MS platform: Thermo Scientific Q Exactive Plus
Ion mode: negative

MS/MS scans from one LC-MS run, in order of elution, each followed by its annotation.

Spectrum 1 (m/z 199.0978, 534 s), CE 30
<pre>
98.9566,17
101.1229,1
110.0746,1
114.9514,10
126.9514,7
130.0872,6
137.0970,5 C9H13O- (CH2O3 lost)
142.9463,22
154.9464,5
155.1077,100 C9H15O2- (CO2 lost)
156.1115,4
170.9413,11
199.0975,7 C10H15O4- precursor
</pre>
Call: C10H15O4-; most likely C10H16O4 as [M-H]-. No structure assigned.

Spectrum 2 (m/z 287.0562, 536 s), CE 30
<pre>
59.0136,2 C2H3O2-
65.0033,3 C4HO-
73.0963,1
96.9597,3
125.0243,12 C6H5O3-
151.0035,5
157.0656,3 C11H9O-
159.0449,11 C10H7O2-
161.0241,7 C9H5O3-
171.0800,1
183.0449,9 C12H7O2-
185.8346,2
199.0755,3 C13H11O2- (C2O4 lost)
201.0555,7 C12H9O3- (C3H2O3 lost)
203.0346,1 C11H7O4- (C4H4O2 lost)
224.2515,1
225.0552,8 C14H9O3- (CH2O3 lost)
243.0663,4 C14H11O4- (CO2 lost)
269.0449,13 C15H9O5- (H2O lost)
287.0558,100 C15H11O6- precursor
</pre>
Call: C15H11O6-; most likely C15H12O6 as [M-H]-. No structure assigned.

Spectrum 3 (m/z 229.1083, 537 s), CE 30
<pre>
54.9222,2
57.0343,3
75.9788,2
78.9049,3
97.1166,3
141.1283,4 C9H17O- (C2O4 lost)
146.8988,3
167.1085,3
185.1182,100 C10H17O3- (CO2 lost)
186.1216,5
229.1077,16 C11H17O5- precursor
</pre>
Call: C11H17O5-; most likely C11H18O5 as [M-H]-. No structure assigned.

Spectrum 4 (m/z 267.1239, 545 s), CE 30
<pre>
59.0139,100 C2H3O2-
79.9573,5
87.0084,2
96.9600,10
116.8627,2
118.9650,2
207.1028,4 C12H15O3- (C2H4O2 lost)
223.1338,56 C13H19O3- (CO2 lost)
223.1557,2
</pre>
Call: C14H19O5-; most likely C14H20O5 as [M-H]-. No structure assigned.

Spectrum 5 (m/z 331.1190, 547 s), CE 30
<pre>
59.0139,7 C2H3O2-
109.0289,3
109.0655,3
119.0499,3
121.0293,3
135.0450,2
137.0606,28 C8H9O2-
138.0642,1
181.0505,100 C9H9O4-
182.0543,3
255.1138,5
331.1194,9 C18H19O6- precursor
</pre>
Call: C18H19O6-; most likely C18H20O6 as [M-H]-. No structure assigned.

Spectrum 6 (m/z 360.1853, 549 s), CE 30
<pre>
59.0138,14 C2H3O2-
63.8858,2
86.0244,6 C3H4NO2-
115.0398,22 C5H7O3-
120.0120,9 C3H6NO2S-
204.0910,3
221.1546,5 C14H21O2-
239.1650,38 C14H23O3-
240.1690,3
273.1528,51 C14H25O3S- (C3H5NO2 lost)
360.1844,100 C17H30NO5S- precursor
</pre>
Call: C17H30NO5S-; most likely C17H31NO5S as [M-H]-. No structure assigned.

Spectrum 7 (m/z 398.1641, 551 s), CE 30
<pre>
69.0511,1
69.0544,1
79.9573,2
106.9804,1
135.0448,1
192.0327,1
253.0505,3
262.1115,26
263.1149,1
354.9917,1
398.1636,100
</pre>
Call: Unassigned.

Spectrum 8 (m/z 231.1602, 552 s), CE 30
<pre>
59.0138,100 C2H3O2-
99.9258,10
115.9206,7
116.9285,9
143.9522,5
171.1390,8 C10H19O2- (C2H4O2 lost)
175.9421,10
186.9336,4
187.9420,9
231.1599,74 C12H23O4- precursor
</pre>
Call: C12H23O4-; most likely C12H24O4 as [M-H]-. No structure assigned. Class: Hydroxy acids and derivatives.

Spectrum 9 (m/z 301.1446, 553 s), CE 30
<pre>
75.8942,1
106.0261,1
107.0499,2 C7H7O- (*Cc1cccc(O)c1)
109.0653,2 C7H9O-
121.0292,2 C7H5O2-
146.0725,2
225.9330,1
228.9891,1
241.1229,4 C16H17O2- (C2H4O2 lost)
253.1233,28 C17H17O2- (CH4O2 lost)
254.1261,2
271.1337,9 C17H19O3- (CH2O lost)
301.1441,100 C18H21O4- precursor
</pre>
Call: [M-H]- of Enterodiol (C18H22O4); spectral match. OCC(Cc1cccc(O)c1)C(CO)Cc1cccc(O)c1

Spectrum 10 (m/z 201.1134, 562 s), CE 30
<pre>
96.0019,2
109.0652,3 C7H9O- (C3H8O3 lost)
116.9281,2
116.9396,2
139.1127,52 C9H15O- (CH2O3 lost)
140.1154,2
183.1011,3
201.1130,100 C10H17O4- precursor
</pre>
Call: Ion formula C10H17O4-; adduct and structure open. Class: Fatty Acyls.

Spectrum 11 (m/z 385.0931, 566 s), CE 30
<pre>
73.0295,2
96.9598,3
121.0296,2
134.0369,16 C8H6O2-•
149.0608,10 C9H9O2-
178.0270,24 C9H6O4-•
193.0505,100 C10H9O4-
231.1864,2
313.1076,4 C18H17O5- (C2O3 lost)
344.8711,3
385.0951,5 C20H17O8- precursor
</pre>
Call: C20H17O8-; most likely C20H18O8 as [M-H]-. No structure assigned.
Structure candidates for C20H18O8 [M-H]-, most likely first: 0.19 COc1cc(C=C(Oc2ccc(C=CC(=O)O)cc2OC)C(=O)O)ccc1O; 0.05 COc1ccc(C=C(Oc2ccc(C=CC(=O)O)cc2OC)C(=O)O)cc1O; 0.76 not listed

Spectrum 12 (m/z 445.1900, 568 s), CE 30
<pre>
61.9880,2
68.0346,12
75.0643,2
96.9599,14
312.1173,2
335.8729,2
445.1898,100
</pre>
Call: Unassigned.

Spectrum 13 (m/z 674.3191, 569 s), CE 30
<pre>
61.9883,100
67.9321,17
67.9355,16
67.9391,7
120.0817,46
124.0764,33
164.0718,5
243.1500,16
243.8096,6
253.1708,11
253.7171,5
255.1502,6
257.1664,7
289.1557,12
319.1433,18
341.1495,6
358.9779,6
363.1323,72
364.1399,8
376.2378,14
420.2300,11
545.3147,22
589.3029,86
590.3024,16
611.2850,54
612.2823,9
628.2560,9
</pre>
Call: No confident match or formula.

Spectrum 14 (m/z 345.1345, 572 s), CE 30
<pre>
59.0138,9 C2H3O2-
99.0810,1
119.0501,2
121.0660,2 C8H9O-
123.0450,2 C7H7O2-
129.0919,2
134.0370,1
135.0454,3 C8H7O2-
136.0530,8 C8H8O2-•
138.0324,1
149.0608,11 C9H9O2-
151.0765,6 C9H11O2-
151.1128,3 C10H15O-
157.0869,8 C8H13O3-
165.0555,2 C9H9O3-
171.1027,4 C9H15O3-
177.0554,5 C10H9O3-
194.0577,2
195.0661,45 C10H11O4-
196.0693,2
197.1168,2
204.1426,2
209.1185,2 C12H17O3-
215.1286,5
245.1393,4
312.0677,1
327.1244,3 C19H19O5- (H2O lost)
345.1342,100 C19H21O6- precursor
</pre>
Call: Ion formula C19H21O6-; adduct and structure open.

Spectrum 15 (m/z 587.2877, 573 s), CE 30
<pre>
120.0818,100 C8H10N-
122.0610,72 C7H8NO-
124.0767,30 C7H10NO-
149.0243,6 C8H5O3-
150.0319,6
164.0720,16 C9H10NO2-
165.0557,11 C9H9O3-
195.0664,6 C10H11O4-
239.1171,4
241.1346,25 C15H17N2O-
243.1497,24 C15H19N2O-
251.1548,13 C17H19N2-
253.1349,9 C16H17N2O-
253.1713,25 C17H21N2-
255.1502,22 C16H19N2O-
287.1403,24 C16H19N2O3-
289.1564,9 C16H21N2O3-
341.1511,12 C19H21N2O4-
374.2248,17
376.2401,15 C24H30N3O-
418.2151,9
420.2282,17 C25H30N3O3-
499.3061,5 C31H39N4O2- (C2O4 lost)
539.2302,4 C31H31N4O5- (C2H8O lost)
543.2979,79 C32H39N4O4- (CO2 lost)
543.3824,4
544.3004,8
587.2866,95 C33H39N4O6- precursor
</pre>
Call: C33H39N4O6-; most likely C33H40N4O6 as [M-H]-. No structure assigned.
Structure candidates for C33H40N4O6 [M-H]-, most likely first: 0.30 C=CC1=C(C)C(CC2=NC(=Cc3[nH]c(CC4NC(=O)C(C)=C4CC)c(C)c3CCC(=O)O)C(CCC(=O)O)=C2C)NC1=O; 0.07 C=CC1=C(C)C(=O)NC1Cc1[nH]c(Cc2[nH]c3c(c2C)C(=O)CC3=C2NC(C(=O)O)C(C)C2CCC(=O)O)c(CC)c1C; 0.63 not listed

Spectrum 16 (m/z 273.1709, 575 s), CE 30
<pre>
51.0276,2
59.0137,9 C2H3O2-
71.0136,4 C3H3O2-
71.0500,3 C4H7O-
97.0291,3 C5H5O2-
101.0604,5 C5H9O2-
111.0810,5 C7H11O-
115.0397,7 C5H7O3-
127.1125,6 C8H15O-
129.0558,3 C6H9O3-
130.8859,3
139.1123,3 C9H15O-
145.0505,4 C6H9O4-
155.1075,8 C9H15O2-
175.1485,3 C13H19- (CH6O5 lost)
193.1593,6 C13H21O- (CH4O4 lost)
201.1485,4
255.1592,9 C14H23O4- (H2O lost)
273.1703,100 C14H25O5- precursor
</pre>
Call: C14H25O5-; most likely C14H26O5 as [M-H]-. No structure assigned.

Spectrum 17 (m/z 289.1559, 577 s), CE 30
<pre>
59.0137,3
96.0819,1
96.9598,3
97.0168,3
105.0580,1
120.0817,100 C8H10N-
121.0851,5
122.0609,2
123.0685,1
124.0766,33 C7H10NO-
152.0719,6 C8H10NO2-
163.0879,2
164.0716,34 C9H10NO2-
245.1654,3
289.1558,20 C16H21N2O3- precursor
</pre>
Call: Ion formula probably C16H21N2O3-.

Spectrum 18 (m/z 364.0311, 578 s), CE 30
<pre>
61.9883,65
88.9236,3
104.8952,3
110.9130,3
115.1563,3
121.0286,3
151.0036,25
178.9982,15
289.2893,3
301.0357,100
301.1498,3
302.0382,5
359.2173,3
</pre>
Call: Level 4: C15H10NO10-.

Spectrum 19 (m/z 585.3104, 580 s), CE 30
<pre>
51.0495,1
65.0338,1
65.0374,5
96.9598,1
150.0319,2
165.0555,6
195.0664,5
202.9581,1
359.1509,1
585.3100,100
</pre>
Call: No confident match or formula.

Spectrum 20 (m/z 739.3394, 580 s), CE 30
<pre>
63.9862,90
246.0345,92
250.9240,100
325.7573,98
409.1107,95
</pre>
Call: No confident match or formula.

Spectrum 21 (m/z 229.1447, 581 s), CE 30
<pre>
97.0661,4 C6H9O-
99.0815,15 C6H11O-
113.0970,4 C7H13O-
127.0764,5 C7H11O2-
129.0921,100 C7H13O2-
130.0955,4
136.0091,2
149.1337,10 C11H17- (CH4O4 lost)
167.1439,28 C11H19O- (CH2O3 lost)
</pre>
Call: Ion formula C12H21O4-; adduct and structure open.

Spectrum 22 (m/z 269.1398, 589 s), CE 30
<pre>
59.0138,92 C2H3O2-
88.0405,12
96.9361,4
155.9648,4
165.1288,15 C11H17O-
191.1082,5 C12H15O2- (C2H6O3 lost)
193.0659,4
207.1386,23 C13H19O2- (CH2O3 lost)
209.1179,24 C12H17O3- (C2H4O2 lost)
225.1502,14 C13H21O3- (CO2 lost)
241.8799,4
251.1290,10 C14H19O4- (H2O lost)
269.1394,100 C14H21O5- precursor
</pre>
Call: Ion formula C14H21O5-; adduct and structure open.
